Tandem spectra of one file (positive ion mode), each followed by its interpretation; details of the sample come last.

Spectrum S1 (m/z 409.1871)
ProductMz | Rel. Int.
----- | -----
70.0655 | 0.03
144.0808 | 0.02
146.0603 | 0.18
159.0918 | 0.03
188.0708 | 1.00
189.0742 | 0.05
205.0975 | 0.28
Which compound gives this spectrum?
The ion is C22H25N4O4+. Likely class: Indoles and derivatives. (p = 0.99). Retention time: 49 s.
Candidates for C11H12N2O2 [2M+H]+, with the chance of each: Tryptophan, NC(Cc1c[nH]c2ccccc12)C(=O)O, p=0.30; other, p=0.70
Annotated peaks: 205.0975 = C11H13N2O2+; 188.0708 = C11H10NO2+; 146.0603 = C9H8NO+

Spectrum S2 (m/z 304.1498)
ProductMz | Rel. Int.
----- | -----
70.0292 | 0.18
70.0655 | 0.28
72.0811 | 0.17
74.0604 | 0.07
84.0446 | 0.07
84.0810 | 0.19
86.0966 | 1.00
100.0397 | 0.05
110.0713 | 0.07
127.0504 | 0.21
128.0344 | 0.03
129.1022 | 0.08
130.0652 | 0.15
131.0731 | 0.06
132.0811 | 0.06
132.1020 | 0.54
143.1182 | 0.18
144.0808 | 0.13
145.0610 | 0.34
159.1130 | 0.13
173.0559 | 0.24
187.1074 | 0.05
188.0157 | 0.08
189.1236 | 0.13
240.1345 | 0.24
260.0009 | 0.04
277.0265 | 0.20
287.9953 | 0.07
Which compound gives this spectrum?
Likely formula C12H21N3O6 ([M+H]+, ion C12H22N3O6+). (p = 0.86). Retention time: 48 s.
Annotated peaks: 240.1345 = C11H18N3O3+; 189.1236 = C8H17N2O3+; 187.1074 = C8H15N2O3+; 173.0559 = C6H9N2O4+; 159.1130 = C7H15N2O2+; 145.0610 = C5H9N2O3+; 144.0808 = C10H10N+; 143.1182 = C7H15N2O+; 132.1020 = C6H14NO2+; 132.0811 = C9H10N+; 130.0652 = C9H8N+; 129.1022 = C6H13N2O+; 127.0504 = C5H7N2O2+; 110.0713 = C5H8N3+; 100.0397 = C4H6NO2+; 86.0966 = C5H12N+; 84.0810 = C5H10N+; 84.0446 = C4H6NO+; 74.0604 = C3H8NO+; 72.0811 = C4H10N+; 70.0655 = C4H8N+; 70.0292 = C3H4NO+

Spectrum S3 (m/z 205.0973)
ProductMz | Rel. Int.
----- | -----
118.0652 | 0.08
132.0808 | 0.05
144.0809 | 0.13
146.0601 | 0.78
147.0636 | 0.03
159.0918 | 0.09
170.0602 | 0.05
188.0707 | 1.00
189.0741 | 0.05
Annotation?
Level 2: Tryptophan | C11H12N2O2 | [M+H]+ | NC(Cc1c[nH]c2ccccc12)C(=O)O Could also be O=C(O)CNCc1c[nH]c2ccccc12. Class: Indoles and derivatives. Retention time: 47 s.
Annotated peaks: 188.0707 = C11H10NO2+; 170.0602 = C11H8NO+; 159.0918 = C10H11N2+; 146.0601 = C9H8NO+; 144.0809 = C10H10N+; 132.0808 = C9H10N+; 118.0652 = C8H8N+
